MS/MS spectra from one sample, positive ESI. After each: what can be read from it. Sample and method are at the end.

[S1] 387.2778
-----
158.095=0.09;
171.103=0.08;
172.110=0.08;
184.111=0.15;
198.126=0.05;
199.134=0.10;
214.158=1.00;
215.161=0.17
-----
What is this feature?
Ion formula C27H35N2+; adduct and structure open. (p = 1.00). RT 11.2 min.
Peak assignments: 214.158 = C15H20N+ | 198.126 = C14H16N+ | 184.111 = C13H14N+ | 172.110 = C12H14N+ | 158.095 = C11H12N+

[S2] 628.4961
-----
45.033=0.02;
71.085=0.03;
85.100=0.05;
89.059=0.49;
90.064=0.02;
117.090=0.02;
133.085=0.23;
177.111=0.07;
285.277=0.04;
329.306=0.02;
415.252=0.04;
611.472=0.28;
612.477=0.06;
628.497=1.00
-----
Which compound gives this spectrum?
Level 3: related to the [M+NH4]+ ion of Polidocanol, CCCCCCCCCCCCOCCOCCOCCOCCOCCOCCOCCOCCOCCO, with +C2H4 (+28.0313 Da). That gives C32H66O10 ([M+NH4]+). Likely change: C2H4 more (chain two carbons longer, or two methyls). Treat the relationship as a lead only. RT 11.2 min.
Peak assignments: 628.497 = C32H70NO10+ precursor | 611.472 = C32H67O10+ (NH3 lost) | 415.252 = C18H39O10+ | 285.277 = C18H37O2+ | 177.111 = C8H17O4+ | 133.085 = C6H13O3+ | 117.090 = C6H13O2+ | 89.059 = C4H9O2+ | 71.085 = C5H11+ | 45.033 = C2H5O+

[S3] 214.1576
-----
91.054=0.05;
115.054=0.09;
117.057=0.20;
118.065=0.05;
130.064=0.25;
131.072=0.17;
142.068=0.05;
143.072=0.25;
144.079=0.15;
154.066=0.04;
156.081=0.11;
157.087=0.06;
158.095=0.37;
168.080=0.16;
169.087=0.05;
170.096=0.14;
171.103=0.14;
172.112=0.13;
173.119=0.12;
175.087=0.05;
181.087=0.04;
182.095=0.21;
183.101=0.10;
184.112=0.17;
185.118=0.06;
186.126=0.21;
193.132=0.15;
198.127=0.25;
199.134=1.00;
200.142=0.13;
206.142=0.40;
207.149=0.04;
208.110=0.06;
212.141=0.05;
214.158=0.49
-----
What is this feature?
Ion formula C15H20N+; adduct and structure open. (p = 0.99). RT 11.4 min.
Peak assignments: 214.158 = C15H20N+ precursor | 200.142 = C14H18N+ (CH2 lost) | 199.134 = C14H17N+• | 198.127 = C14H16N+ (CH4 lost) | 186.126 = C13H16N+ (C2H4 lost) | 184.112 = C13H14N+ (C2H6 lost) | 173.119 = C12H15N+• | 172.112 = C12H14N+ (C3H6 lost) | 171.103 = C12H13N+• | 170.096 = C12H12N+ (C3H8 lost) | 158.095 = C11H12N+ (C4H8 lost) | 143.072 = C10H9N+• | 131.072 = C9H9N+• | 130.064 = C9H8N+ (C6H12 lost) | 118.065 = C8H8N+ (C7H12 lost) | 117.057 = C8H7N+• | 115.054 = C9H7+ (C6H13N lost) | 91.054 = C7H7+

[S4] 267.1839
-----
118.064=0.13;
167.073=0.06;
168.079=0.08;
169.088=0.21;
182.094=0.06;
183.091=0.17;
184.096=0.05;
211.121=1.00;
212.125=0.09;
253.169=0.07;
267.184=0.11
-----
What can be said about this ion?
Ion formula C18H23N2+; adduct and structure open. (p = 0.99). RT 11.1 min.
Peak assignments: 267.184 = C18H23N2+ precursor | 253.169 = C17H21N2+ (CH2 lost) | 211.121 = C14H15N2+ (C4H8 lost) | 183.091 = C12H11N2+ (C6H12 lost) | 169.088 = C12H11N+• | 168.079 = C12H10N+ (C6H13N lost) | 118.064 = C8H8N+

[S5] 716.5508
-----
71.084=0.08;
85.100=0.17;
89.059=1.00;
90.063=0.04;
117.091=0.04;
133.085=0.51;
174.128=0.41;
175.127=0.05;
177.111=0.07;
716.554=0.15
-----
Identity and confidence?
Ion formula C36H78NO12+; adduct and structure open. Likely class: Organooxygen compounds. (p = 0.99). RT 11.1 min.
Peak assignments: 716.554 = C36H78NO12+ precursor | 177.111 = C8H17O4+ | 174.128 = C12H16N+ | 133.085 = C6H13O3+ | 117.091 = C6H13O2+ | 89.059 = C4H9O2+ | 85.100 = C6H13+

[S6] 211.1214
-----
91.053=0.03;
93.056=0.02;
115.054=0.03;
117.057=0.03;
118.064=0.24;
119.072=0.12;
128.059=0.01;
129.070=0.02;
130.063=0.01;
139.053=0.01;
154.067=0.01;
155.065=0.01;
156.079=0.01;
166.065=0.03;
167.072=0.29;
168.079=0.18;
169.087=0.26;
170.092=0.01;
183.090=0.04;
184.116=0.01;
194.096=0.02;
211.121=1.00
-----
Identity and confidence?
Ion formula C14H15N2+; adduct and structure open. (p = 1.00). RT 11.1 min.
Peak assignments: 211.121 = C14H15N2+ precursor | 194.096 = C14H12N+ (NH3 lost) | 183.090 = C12H11N2+ (C2H4 lost) | 169.087 = C12H11N+• | 168.079 = C12H10N+ (C2H5N lost) | 167.072 = C12H9N+• | 166.065 = C12H8N+ (C2H7N lost) | 156.079 = C11H10N+ (C3H5N lost) | 139.053 = C11H7+ (C3H8N2 lost) | 129.070 = C10H9+ (C4H6N2 lost) | 119.072 = C8H9N+• | 118.064 = C8H8N+ (C6H7N lost) | 117.057 = C8H7N+• | 115.054 = C9H7+ (C5H8N2 lost) | 91.053 = C7H7+

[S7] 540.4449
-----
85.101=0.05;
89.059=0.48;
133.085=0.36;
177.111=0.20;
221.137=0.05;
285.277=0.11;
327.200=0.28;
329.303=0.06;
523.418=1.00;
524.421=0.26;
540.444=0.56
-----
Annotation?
Likely formula C28H58O8 ([M+NH4]+, ion C28H62NO8+). Likely class: Organooxygen compounds. (p = 0.95). RT 11.2 min.
Ranked candidates for C28H58O8 [M+NH4]+: CCCCCCCCCCCCCCOCCOCCOCCOCCOCCOCCOCCO (0.52) | not listed (0.48)
Peak assignments: 540.444 = C28H62NO8+ precursor | 523.418 = C28H59O8+ (NH3 lost) | 327.200 = C14H31O8+ | 285.277 = C18H37O2+ | 85.101 = C6H13+

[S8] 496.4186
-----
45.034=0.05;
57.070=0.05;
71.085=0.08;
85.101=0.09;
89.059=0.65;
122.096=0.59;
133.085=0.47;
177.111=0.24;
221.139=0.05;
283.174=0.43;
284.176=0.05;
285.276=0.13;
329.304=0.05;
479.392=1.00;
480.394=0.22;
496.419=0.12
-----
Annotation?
Ion formula C26H58NO7+; adduct and structure open. Likely class: Organooxygen compounds. (p = 0.97). RT 11.2 min.
Peak assignments: 496.419 = C26H58NO7+ precursor | 479.392 = C26H55O7+ (NH3 lost) | 283.174 = C12H27O7+ | 85.101 = C6H13+ | 71.085 = C5H11+ | 57.070 = C4H9+

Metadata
Organism or sample type: Streptomyces sp. BRA-346
Mass spectrometer: ESI-qQTOF Impact II
Preparation in this study: Ethyl acetate extraction of 7-day cultures in A1 medium, resuspended in DMSO; BEH C18 UPLC, Bruker Impact II qTOF, positive mode, data-dependent MS/MS.
Treatment: no elicitor
Method: positive mode UPLC-MS/MS
Extract: ethyl acetate crude extract
Title: Streptomyces sp. BRA-346 ChemicalElicitation Sup
